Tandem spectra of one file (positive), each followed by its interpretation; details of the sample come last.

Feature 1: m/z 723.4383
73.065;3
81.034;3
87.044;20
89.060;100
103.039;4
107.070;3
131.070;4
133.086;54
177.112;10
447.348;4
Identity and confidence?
HO-PEG16-OH, OCCOCCOCCOCCOCCOCCOCCOCCOCCOCCOCCOCCOCCOCCOCCOCCO; C32H66O17, [M+H]+. No standard was run. Likely class: Organooxygen compounds. Observed at 3.3 min.
Ranked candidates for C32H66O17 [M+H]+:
- HO-PEG16-OH, OCCOCCOCCOCCOCCOCCOCCOCCOCCOCCOCCOCCOCCOCCOCCOCCO 0.94
- other 0.06
Fragment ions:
- 87.044 C4H7O2+
- 89.060 C4H9O2+ from *CCOCCO
- 103.039 C4H7O3+
- 131.070 C6H11O3+
- 177.112 C8H17O4+ from *CCOCCOCCOCCO

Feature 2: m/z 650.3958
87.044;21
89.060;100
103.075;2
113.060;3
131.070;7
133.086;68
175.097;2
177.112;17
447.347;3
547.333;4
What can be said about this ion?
Ion C28H60NO15+, likely [M+NH4]+ of C28H56O15; structure open. Observed at 3.3 min.
Ranked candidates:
- COC(=O)CCOCCOCCOCCOCCOCCOCCOCCOCCOCCOCCOCCOCCO as [M+NH4]+ 0.24
- CC(=O)OCCOCCOCCOCCOCCOCCOCCOCCOCCOCCOCCOCCOCCO as [M+NH4]+ 0.09
- NOCCOCCOCCOCCOCCOCCOCCOCCOCCOCCOCCOCCOCCOCCO as [M+H]+ 0.07
- O=CCOCCOCCOCCOCCOCCOCCOCCOCCOCCOCCOCCOCCOCCO as [M+NH4]+ (in silico) 0.03
- other 0.57
Fragment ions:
- 87.044 C4H7O2+
- 89.060 C4H9O2+
- 131.070 C6H11O3+
- 177.112 C8H17O4+

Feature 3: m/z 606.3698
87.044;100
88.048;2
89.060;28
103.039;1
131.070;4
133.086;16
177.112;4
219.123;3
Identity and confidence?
Ion C26H56NO14+, likely [M+NH4]+ of C26H52O14; structure open. Likely class: Carboxylic acids and derivatives. Observed at 3.4 min.
Ranked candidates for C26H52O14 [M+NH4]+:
- CC(=O)OCCOCCOCCOCCOCCOCCOCCOCCOCCOCCOCCOCCO (in silico) 0.23
- other 0.77
Fragment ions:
- 87.044 C4H7O2+
- 89.060 C4H9O2+
- 131.070 C6H11O3+

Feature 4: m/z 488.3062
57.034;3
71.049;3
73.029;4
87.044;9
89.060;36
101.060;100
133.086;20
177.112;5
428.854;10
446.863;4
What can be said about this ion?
Ion C21H46NO11+, likely [M+NH4]+ of C21H42O11; structure open. Observed at 3.4 min.
Fragment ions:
- 87.044 C4H7O2+
- 89.060 C4H9O2+
- 101.060 C5H9O2+
- 177.112 C8H17O4+

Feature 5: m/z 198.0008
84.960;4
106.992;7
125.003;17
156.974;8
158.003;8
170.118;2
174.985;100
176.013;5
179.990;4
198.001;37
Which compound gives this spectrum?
Unassigned. Observed at 3.4 min.

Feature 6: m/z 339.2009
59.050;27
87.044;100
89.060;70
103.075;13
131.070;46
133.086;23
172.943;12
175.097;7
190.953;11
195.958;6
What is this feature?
Ion C15H31O8+, likely [M+H]+ of C15H30O8; structure open. Observed at 3.4 min.
Ranked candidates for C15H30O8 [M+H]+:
- COCCOCCOCCOCCOCCOCCC(=O)OC 0.32
- other 0.68
Fragment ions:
- 59.050 C3H7O+
- 87.044 C4H7O2+
- 89.060 C4H9O2+
- 103.075 C5H11O2+
- 131.070 C6H11O3+
- 175.097 C8H15O4+ (C7H16O4 lost)

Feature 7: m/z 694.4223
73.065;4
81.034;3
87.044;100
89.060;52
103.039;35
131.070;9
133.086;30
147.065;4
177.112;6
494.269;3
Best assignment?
Ion C30H64NO16+, likely [M+NH4]+ of C30H60O16; structure open. Likely class: Organooxygen compounds. Observed at 3.5 min.
Ranked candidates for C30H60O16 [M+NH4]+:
- CC(=O)OCCOCCOCCOCCOCCOCCOCCOCCOCCOCCOCCOCCOCCOCCO (in silico) 0.18
- other 0.82
Fragment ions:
- 73.065 C4H9O+
- 87.044 C4H7O2+
- 89.060 C4H9O2+
- 103.039 C4H7O3+
- 131.070 C6H11O3+
- 147.065 C6H11O4+
- 177.112 C8H17O4+

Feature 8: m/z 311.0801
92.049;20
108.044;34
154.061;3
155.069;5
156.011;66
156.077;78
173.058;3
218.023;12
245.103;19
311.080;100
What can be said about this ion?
Level 2: Sulfadimethoxine | C12H14N4O4S | [M+H]+ | COc1cc(NS(=O)(=O)c2ccc(N)cc2)nc(OC)n1 The spectrum does not separate it from Sulfadoxine (COc1ncnc(NS(=O)(=O)c2ccc(N)cc2)c1OC). (Benzene and substituted derivatives). Observed at 3.6 min.
Fragment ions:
- 92.049 C6H6N+
- 108.044 C6H6NO+
- 154.061 C6H8N3O2+ (C6H7NO2S lost)
- 156.011 C6H6NO2S+ (C6H9N3O2 lost)
- 156.077 C6H10N3O2+ (C6H5NO2S lost)
- 218.023 C6H8N3O4S+ (C6H7N lost)
- 245.103 C12H13N4O2+ (H2O2S lost)
- 311.080 C12H15N4O4S+ precursor

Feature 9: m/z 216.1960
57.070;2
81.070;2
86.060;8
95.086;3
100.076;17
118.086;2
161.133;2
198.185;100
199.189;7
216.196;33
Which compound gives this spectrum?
Ion C12H26NO2+, likely [M+H]+ of C12H25NO2; structure open. Observed at 3.6 min.
Fragment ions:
- 86.060 C4H8NO+ (C8H18O lost)
- 100.076 C5H10NO+ (C7H16O lost)
- 198.185 C12H24NO+ (H2O lost)
- 216.196 C12H26NO2+ precursor

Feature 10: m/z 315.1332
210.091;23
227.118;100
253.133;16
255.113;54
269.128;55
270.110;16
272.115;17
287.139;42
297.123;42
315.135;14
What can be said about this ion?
Ion C17H19N2O4+, likely [M+H]+ of C17H18N2O4; structure open. Likely class: Tetrapyrroles and derivatives. Observed at 3.7 min.
Ranked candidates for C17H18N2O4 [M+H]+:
- C=CC1=C(C)C(=O)NC1=Cc1[nH]c(C=O)c(CCC(=O)O)c1C 0.18
- C=CC1=C(C)C(=Cc2[nH]c(C=O)c(CCC(=O)O)c2C)NC1=O 0.09
- other 0.73
Fragment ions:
- 210.091 C14H12NO+ (C3H7NO3 lost)
- 227.118 C14H15N2O+ (C3H4O3 lost)
- 253.133 C16H17N2O+ (CH2O3 lost)
- 255.113 C15H15N2O2+ (C2H4O2 lost)
- 269.128 C16H17N2O2+ (CH2O2 lost)
- 272.115 C15H16N2O3+•
- 287.139 C16H19N2O3+ (CO lost)
- 297.123 C17H17N2O3+ (H2O lost)
- 315.135 C17H19N2O4+ precursor

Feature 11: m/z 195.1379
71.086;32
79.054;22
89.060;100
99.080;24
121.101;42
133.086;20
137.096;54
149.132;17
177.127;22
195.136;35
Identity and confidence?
The ion is C12H19O2+. Observed at 3.8 min.
Fragment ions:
- 71.086 C5H11+ (C7H8O2 lost)
- 79.054 C6H7+ (C6H12O2 lost)
- 99.080 C6H11O+ (C6H8O lost)
- 121.101 C9H13+ (C3H6O2 lost)
- 137.096 C9H13O+ (C3H6O lost)
- 149.132 C11H17+ (CH2O2 lost)
- 177.127 C12H17O+ (H2O lost)
- 195.136 C12H19O2+ precursor

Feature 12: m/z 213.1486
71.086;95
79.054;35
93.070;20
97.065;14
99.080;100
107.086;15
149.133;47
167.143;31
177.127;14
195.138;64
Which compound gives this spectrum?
The ion is C12H21O3+. Observed at 3.8 min.
Fragment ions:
- 71.086 C5H11+ (C7H10O3 lost)
- 79.054 C6H7+ (C6H14O3 lost)
- 93.070 C7H9+ (C5H12O3 lost)
- 97.065 C6H9O+ (C6H12O2 lost)
- 99.080 C6H11O+ (C6H10O2 lost)
- 107.086 C8H11+ (C4H10O3 lost)
- 149.133 C11H17+ (CH2O2 + H2O lost)
- 167.143 C11H19O+ (CH2O2 lost)
- 177.127 C12H17O+ (2 H2O lost)
- 195.138 C12H19O2+ (H2O lost)

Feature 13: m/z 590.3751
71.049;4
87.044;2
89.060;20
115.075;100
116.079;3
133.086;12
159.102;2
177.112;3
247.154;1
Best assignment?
Ion C26H56NO13+, likely [M+NH4]+ of C26H52O13; structure open. Observed at 3.9 min.
Ranked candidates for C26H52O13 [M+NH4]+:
- CCCC(=O)OCCOCCOCCOCCOCCOCCOCCOCCOCCOCCOCCO 0.34
- C=COCCOCCOCCOCCOCCOCCOCCOCCOCCOCCOCCOCCO 0.09
- CC(C)C(=O)OCCOCCOCCOCCOCCOCCOCCOCCOCCOCCOCCO (in silico) 0.04
- other 0.53
Fragment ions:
- 89.060 C4H9O2+
- 115.075 C6H11O2+

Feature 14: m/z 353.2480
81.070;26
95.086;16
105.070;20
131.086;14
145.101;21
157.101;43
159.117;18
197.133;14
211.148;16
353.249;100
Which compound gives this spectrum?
The ion is C24H33O2+. Likely class: Steroids and steroid derivatives. May be an in-source fragment. Observed at 4.0 min.
Fragment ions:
- 81.070 C6H9+
- 95.086 C7H11+
- 105.070 C8H9+
- 131.086 C10H11+
- 145.101 C11H13+
- 157.101 C12H13+ (C12H20O2 lost)
- 159.117 C12H15+ (C12H18O2 lost)
- 197.133 C15H17+ (C9H16O2 lost)
- 211.148 C16H19+ (C8H14O2 lost)
- 353.249 C24H33O2+ precursor

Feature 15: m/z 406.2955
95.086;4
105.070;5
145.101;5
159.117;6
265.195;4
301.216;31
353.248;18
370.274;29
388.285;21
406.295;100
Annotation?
The ion is C24H40NO4+. Likely class: Steroids and steroid derivatives. Observed at 4.1 min.
Fragment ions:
- 95.086 C7H11+
- 105.070 C8H9+
- 145.101 C11H13+
- 159.117 C12H15+
- 301.216 C20H29O2+ (C4H11NO2 lost)
- 353.248 C24H33O2+ (2 H2O + NH3 lost)
- 370.274 C24H36NO2+ (2 H2O lost)
- 388.285 C24H38NO3+ (H2O lost)
- 406.295 C24H40NO4+ precursor

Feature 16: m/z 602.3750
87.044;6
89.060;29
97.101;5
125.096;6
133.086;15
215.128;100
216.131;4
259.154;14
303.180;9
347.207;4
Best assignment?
Ion C27H56NO13+, likely [M+NH4]+ of C27H52O13; structure open. Observed at 4.1 min.
Ranked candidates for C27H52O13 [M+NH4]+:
- O=C(O)CCCCCCCC(=O)OCCOCCOCCOCCOCCOCCOCCOCCOCCO (in silico) 0.15
- O=C(CCCCCCCC(=O)OCCOCCOCCOCCOCCO)OCCOCCOCCOCCO (in silico) 0.07
- other 0.78
Fragment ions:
- 87.044 C4H7O2+
- 89.060 C4H9O2+
- 97.101 C7H13+
- 125.096 C8H13O+
- 215.128 C11H19O4+
- 259.154 C13H23O5+
- 303.180 C15H27O6+

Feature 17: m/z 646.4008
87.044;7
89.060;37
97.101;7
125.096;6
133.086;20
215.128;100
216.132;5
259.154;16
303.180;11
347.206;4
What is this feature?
Ion C29H60NO14+, likely [M+NH4]+ of C29H56O14; structure open. Observed at 4.1 min.
Ranked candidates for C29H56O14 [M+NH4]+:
- O=C(O)CCCCCCCC(=O)OCCOCCOCCOCCOCCOCCOCCOCCOCCOCCO (in silico) 0.16
- other 0.84
Fragment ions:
- 87.044 C4H7O2+
- 89.060 C4H9O2+
- 97.101 C7H13+
- 125.096 C8H13O+
- 215.128 C11H19O4+
- 259.154 C13H23O5+
- 303.180 C15H27O6+
- 347.206 C17H31O7+

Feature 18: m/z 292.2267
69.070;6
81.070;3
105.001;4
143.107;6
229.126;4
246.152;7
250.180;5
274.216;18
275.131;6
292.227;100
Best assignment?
The ion is C18H30NO2+. Observed at 4.2 min.
Ranked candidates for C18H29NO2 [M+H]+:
- CC12CCC3C(CCC4C=[N+]([O-])CCC43C)C1CCC2O 0.15
- CC12CCC3C(CCC4CC=[N+]([O-])CC43C)C1CCC2O 0.13
- CC12CCC3C(CCC4NC(=O)CCC43C)C1CCC2O 0.04
- other 0.68
Fragment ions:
- 69.070 C5H9+
- 81.070 C6H9+
- 143.107 C8H15O2+ (C10H15N lost)
- 250.180 C15H24NO2+ (C3H6 lost)
- 274.216 C18H28NO+ (H2O lost)
- 292.227 C18H30NO2+ precursor

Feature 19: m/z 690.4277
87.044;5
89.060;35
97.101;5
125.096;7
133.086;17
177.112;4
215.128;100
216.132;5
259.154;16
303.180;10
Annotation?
Ion C31H64NO15+, likely [M+NH4]+ of C31H60O15; structure open. Observed at 4.2 min.
Ranked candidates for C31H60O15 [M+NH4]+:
- O=C(O)CCCCCCCC(=O)OCCOCCOCCOCCOCCOCCOCCOCCOCCOCCOCCO (in silico) 0.20
- other 0.80
Fragment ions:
- 87.044 C4H7O2+
- 89.060 C4H9O2+
- 97.101 C7H13+
- 125.096 C8H13O+
- 177.112 C8H17O4+
- 215.128 C11H19O4+
- 259.154 C13H23O5+
- 303.180 C15H27O6+

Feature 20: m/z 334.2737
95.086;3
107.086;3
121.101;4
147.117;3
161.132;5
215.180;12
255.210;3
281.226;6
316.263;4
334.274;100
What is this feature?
Ion C21H36NO2+, likely [M+H]+ of C21H35NO2; structure open. Likely class: Steroids and steroid derivatives. Observed at 4.2 min.
Ranked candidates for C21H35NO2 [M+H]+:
- CC12CCC(O)CC1CCC1C2CCC2(C)C(C(=O)CN)CCC12 0.09
- CC(=O)C1CCC2C3CCC4CC(N)C(O)CC4(C)C3CCC12C 0.08
- CC(=O)C1C(N)CC2C3CCC4CC(O)CCC4(C)C3CCC21C (in silico) 0.08
- CC(=O)C1CCC2C3CCC4CC(O)CCC4(C)C3C(N)CC12C 0.05
- CC(=O)C1(O)CCC2C3CCC4CC(N)CCC4(C)C3CCC21C 0.05
- other 0.65
Fragment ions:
- 95.086 C7H11+
- 107.086 C8H11+
- 121.101 C9H13+
- 147.117 C11H15+ (C10H21NO2 lost)
- 161.132 C12H17+ (C9H19NO2 lost)
- 215.180 C16H23+ (C5H13NO2 lost)
- 255.210 C19H27+ (C2H9NO2 lost)
- 281.226 C21H29+ (2 H2O + NH3 lost)
- 316.263 C21H34NO+ (H2O lost)
- 334.274 C21H36NO2+ precursor

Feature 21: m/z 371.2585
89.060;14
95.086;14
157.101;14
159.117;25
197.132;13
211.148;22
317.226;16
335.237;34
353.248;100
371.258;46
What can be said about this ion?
The ion is C24H35O3+. Likely class: Steroids and steroid derivatives. Observed at 4.2 min.
Fragment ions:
- 95.086 C7H11+
- 157.101 C12H13+
- 159.117 C12H15+
- 197.132 C15H17+ (C9H18O3 lost)
- 211.148 C16H19+ (C8H16O3 lost)
- 317.226 C24H29+ (3 H2O lost)
- 335.237 C24H31O+ (2 H2O lost)
- 353.248 C24H33O2+ (H2O lost)
- 371.258 C24H35O3+ precursor

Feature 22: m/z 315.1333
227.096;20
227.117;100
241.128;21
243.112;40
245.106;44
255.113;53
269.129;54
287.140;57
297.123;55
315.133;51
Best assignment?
Ion C17H19N2O4+, likely [M+H]+ of C17H18N2O4; structure open. Observed at 4.2 min.
Ranked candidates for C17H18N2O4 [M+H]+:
- C=CC1=C(C)C(=O)NC1=Cc1[nH]c(C=O)c(CCC(=O)O)c1C 0.07
- C=CC1=C(C)C(=Cc2[nH]c(C=O)c(CCC(=O)O)c2C)NC1=O 0.06
- other 0.87
Fragment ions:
- 227.117 C14H15N2O+ (C3H4O3 lost)
- 243.112 C14H15N2O2+ (C3H4O2 lost)
- 255.113 C15H15N2O2+ (C2H4O2 lost)
- 269.129 C16H17N2O2+ (CH2O2 lost)
- 287.140 C16H19N2O3+ (CO lost)
- 297.123 C17H17N2O3+ (H2O lost)
- 315.133 C17H19N2O4+ precursor

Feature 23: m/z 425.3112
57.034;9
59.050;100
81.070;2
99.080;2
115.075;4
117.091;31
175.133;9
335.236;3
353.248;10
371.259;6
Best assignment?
[M+H]+ of PPG (7) (C21H44O8); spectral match. C(C)(COC(C)COC(C)COC(C)CO)OCC(C)OCC(C)OCC(C)O. Class: Organooxygen compounds. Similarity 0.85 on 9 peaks. Observed at 4.2 min.
Fragment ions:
- 57.034 C3H5O+
- 59.050 C3H7O+
- 99.080 C6H11O+
- 115.075 C6H11O2+
- 117.091 C6H13O2+
- 175.133 C9H19O3+

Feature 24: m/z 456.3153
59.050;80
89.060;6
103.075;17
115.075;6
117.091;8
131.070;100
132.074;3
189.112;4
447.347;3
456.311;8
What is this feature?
Ion C21H46NO9+, likely [M+NH4]+ of C21H42O9; structure open. Observed at 4.2 min.
Ranked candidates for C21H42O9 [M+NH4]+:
- CC(O)COC(C)COC(C)COC(C)COC(C)COC(C)COC(C)C(=O)O (in silico) 0.15
- CC(O)COC(C)COC(C)COC(C)COC(C)COC(C)COCCC(=O)O 0.05
- other 0.80
Fragment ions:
- 59.050 C3H7O+
- 89.060 C4H9O2+
- 103.075 C5H11O2+
- 115.075 C6H11O2+
- 117.091 C6H13O2+
- 131.070 C6H11O3+
- 456.311 C21H46NO9+ precursor

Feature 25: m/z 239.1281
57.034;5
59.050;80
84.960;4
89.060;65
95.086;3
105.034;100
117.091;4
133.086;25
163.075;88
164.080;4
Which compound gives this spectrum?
Ion C13H19O4+, likely [M+H]+ of C13H18O4; structure open. Observed at 4.3 min.
Fragment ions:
- 57.034 C3H5O+ (C10H14O3 lost)
- 59.050 C3H7O+ (C10H12O3 lost)
- 89.060 C4H9O2+ (C9H10O2 lost)
- 105.034 C7H5O+ (C6H14O3 lost)
- 163.075 C10H11O2+ (C3H8O2 lost)

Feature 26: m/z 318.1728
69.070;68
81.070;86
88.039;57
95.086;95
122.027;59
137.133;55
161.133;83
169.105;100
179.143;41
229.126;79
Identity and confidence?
The ion is C15H28NO4S+. Likely class: Carboxylic acids and derivatives. Observed at 4.3 min.
Fragment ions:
- 69.070 C5H9+
- 81.070 C6H9+
- 88.039 C3H6NO2+
- 95.086 C7H11+
- 122.027 C3H8NO2S+ (C12H20O2 lost)
- 137.133 C10H17+ (C5H11NO4S lost)
- 161.133 C12H17+ (C3H11NO4S lost)
- 169.105 C10H17S+ (C5H11NO4 lost)
- 179.143 C12H19O+ (C3H9NO3S lost)
- 229.126 C12H21O2S+ (C3H7NO2 lost)

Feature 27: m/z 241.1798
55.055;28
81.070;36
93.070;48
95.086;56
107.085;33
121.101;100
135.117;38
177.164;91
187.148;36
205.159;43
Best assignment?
The ion is C14H25O3+. Observed at 4.4 min.
Fragment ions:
- 55.055 C4H7+ (C10H18O3 lost)
- 81.070 C6H9+ (C8H16O3 lost)
- 93.070 C7H9+ (C7H16O3 lost)
- 95.086 C7H11+ (C7H14O3 lost)
- 107.085 C8H11+ (C6H14O3 lost)
- 121.101 C9H13+ (C5H12O3 lost)
- 135.117 C10H15+ (C4H10O3 lost)
- 177.164 C13H21+ (CH2O2 + H2O lost)
- 187.148 C14H19+ (3 H2O lost)
- 205.159 C14H21O+ (2 H2O lost)

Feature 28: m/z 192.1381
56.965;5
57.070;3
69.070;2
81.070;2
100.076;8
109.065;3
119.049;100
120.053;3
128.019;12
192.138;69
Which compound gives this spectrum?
The ion is C12H18NO+. Likely class: Benzene and substituted derivatives. Observed at 4.4 min.
Fragment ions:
- 100.076 C5H10NO+ (C7H8 lost)
- 119.049 C8H7O+ (C4H11N lost)
- 192.138 C12H18NO+ precursor

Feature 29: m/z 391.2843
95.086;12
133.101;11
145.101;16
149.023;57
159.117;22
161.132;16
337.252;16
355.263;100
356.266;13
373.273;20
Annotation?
The ion is C24H39O4+. Likely class: Steroids and steroid derivatives. Observed at 4.4 min.
Fragment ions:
- 95.086 C7H11+
- 145.101 C11H13+
- 149.023 C8H5O3+
- 159.117 C12H15+
- 161.132 C12H17+
- 337.252 C24H33O+ (3 H2O lost)
- 355.263 C24H35O2+ (2 H2O lost)
- 373.273 C24H37O3+ (H2O lost)

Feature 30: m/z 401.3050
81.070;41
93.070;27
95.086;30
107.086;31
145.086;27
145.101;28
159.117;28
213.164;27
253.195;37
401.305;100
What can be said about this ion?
The ion is C26H41O3+. Likely class: Steroids and steroid derivatives. Observed at 4.4 min.
Fragment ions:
- 81.070 C6H9+
- 93.070 C7H9+
- 95.086 C7H11+
- 107.086 C8H11+
- 145.086 C7H13O3+
- 145.101 C11H13+
- 159.117 C12H15+
- 213.164 C16H21+ (C10H20O3 lost)
- 253.195 C19H25+ (C7H16O3 lost)
- 401.305 C26H41O3+ precursor

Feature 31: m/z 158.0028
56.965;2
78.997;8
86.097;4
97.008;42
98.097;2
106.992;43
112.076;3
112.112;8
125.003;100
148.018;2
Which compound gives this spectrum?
Unknown. Observed at 4.4 min.

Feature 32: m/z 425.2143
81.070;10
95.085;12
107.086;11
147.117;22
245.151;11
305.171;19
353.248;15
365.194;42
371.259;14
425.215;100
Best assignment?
Ion C20H34NaO8+, likely [M+Na]+ of C20H34O8; structure open. Observed at 4.4 min.
Fragment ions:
- 81.070 C6H9+
- 95.085 C7H11+
- 107.086 C8H11+
- 147.117 C11H15+
- 245.151 C14H22NaO2+ (C6H12O6 lost)
- 305.171 C16H26NaO4+ (C4H8O4 lost)
- 365.194 C18H30NaO6+ (C2H4O2 lost)
- 425.215 C20H34NaO8+ precursor

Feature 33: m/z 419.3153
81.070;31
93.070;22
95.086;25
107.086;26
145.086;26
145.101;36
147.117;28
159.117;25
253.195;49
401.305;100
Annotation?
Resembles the [M+H-2H2O]+ spectrum of a known compound (CC(CCC(O)CCO)C1CCC2C3C(O)CC4CC(O)CCC4(C)C3CC(O)C12C, m/z 403.3207); the precursor differs by +O. That gives C26H43O4+. The formula is firmer than the structure. Observed at 4.4 min.
Fragment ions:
- 95.086 C7H11+
- 107.086 C8H11+
- 145.101 C11H13+
- 147.117 C11H15+
- 159.117 C12H15+
- 401.305 C26H41O3+ (H2O lost)

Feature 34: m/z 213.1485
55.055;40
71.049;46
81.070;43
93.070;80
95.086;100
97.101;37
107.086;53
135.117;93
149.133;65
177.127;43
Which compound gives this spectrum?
The ion is C12H21O3+. Observed at 4.5 min.
Fragment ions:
- 55.055 C4H7+ (C8H14O3 lost)
- 71.049 C4H7O+ (C8H14O2 lost)
- 81.070 C6H9+ (C6H12O3 lost)
- 93.070 C7H9+ (C5H12O3 lost)
- 95.086 C7H11+ (C5H10O3 lost)
- 97.101 C7H13+ (C5H8O3 lost)
- 107.086 C8H11+ (C4H10O3 lost)
- 135.117 C10H15+ (C2H6O3 lost)
- 149.133 C11H17+ (CH2O2 + H2O lost)
- 177.127 C12H17O+ (2 H2O lost)

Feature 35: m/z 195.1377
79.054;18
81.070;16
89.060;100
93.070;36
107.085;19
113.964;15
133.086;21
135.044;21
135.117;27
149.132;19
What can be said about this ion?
The ion is C12H19O2+. May be an in-source fragment. Observed at 4.5 min.
Fragment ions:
- 79.054 C6H7+ (C6H12O2 lost)
- 81.070 C6H9+ (C6H10O2 lost)
- 93.070 C7H9+ (C5H10O2 lost)
- 107.085 C8H11+ (C4H8O2 lost)
- 135.117 C10H15+ (C2H4O2 lost)
- 149.132 C11H17+ (CH2O2 lost)

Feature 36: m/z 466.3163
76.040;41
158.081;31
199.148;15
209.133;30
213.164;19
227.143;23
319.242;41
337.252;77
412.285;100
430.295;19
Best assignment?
[M+H]+, C26H43NO6, CC(CCC(O)=NCC(=O)O)C1CCC2C3C(O)CC4CC(O)CCC4(C)C3CC(O)C12C, glycocholic acid [level 2]. Observed at 4.5 min.
Fragment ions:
- 76.040 C2H6NO2+
- 158.081 C7H12NO3+ from *C(C)CCC(O)=NCC(=O)O
- 199.148 C15H19+
- 209.133 C16H17+
- 213.164 C16H21+
- 227.143 C16H19O+
- 319.242 C24H31+ (C2H13NO6 lost)
- 337.252 C24H33O+ (C2H11NO5 lost)
- 412.285 C26H38NO3+ (3 H2O lost)
- 430.295 C26H40NO4+ (2 H2O lost)

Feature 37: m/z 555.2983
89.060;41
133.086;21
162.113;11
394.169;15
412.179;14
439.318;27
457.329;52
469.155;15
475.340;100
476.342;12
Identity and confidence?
Ion C27H48NaO8S+, likely [M+Na]+ of C27H48O8S; structure open. Likely class: Steroids and steroid derivatives. Observed at 4.5 min.
Fragment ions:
- 457.329 C27H46NaO4+ (H2O4S lost)
- 475.340 C27H48NaO5+ (SO3 lost)

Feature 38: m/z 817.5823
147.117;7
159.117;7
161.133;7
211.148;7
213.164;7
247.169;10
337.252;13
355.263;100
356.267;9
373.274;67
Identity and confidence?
The ion is C48H81O10+. Likely class: Steroids and steroid derivatives. Observed at 4.5 min.
Ranked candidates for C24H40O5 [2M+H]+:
- cholic acid, CC(CCC(=O)O)C1CCC2C3C(O)CC4CC(O)CCC4(C)C3CC(O)C12C 0.30
- other 0.70
Fragment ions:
- 147.117 C11H15+
- 159.117 C12H15+
- 161.133 C12H17+
- 211.148 C16H19+
- 213.164 C16H21+
- 247.169 C16H23O2+
- 337.252 C24H33O+
- 355.263 C24H35O2+
- 373.274 C24H37O3+

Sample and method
Species: Homo sapiens
MS platform: Q Exactive
Study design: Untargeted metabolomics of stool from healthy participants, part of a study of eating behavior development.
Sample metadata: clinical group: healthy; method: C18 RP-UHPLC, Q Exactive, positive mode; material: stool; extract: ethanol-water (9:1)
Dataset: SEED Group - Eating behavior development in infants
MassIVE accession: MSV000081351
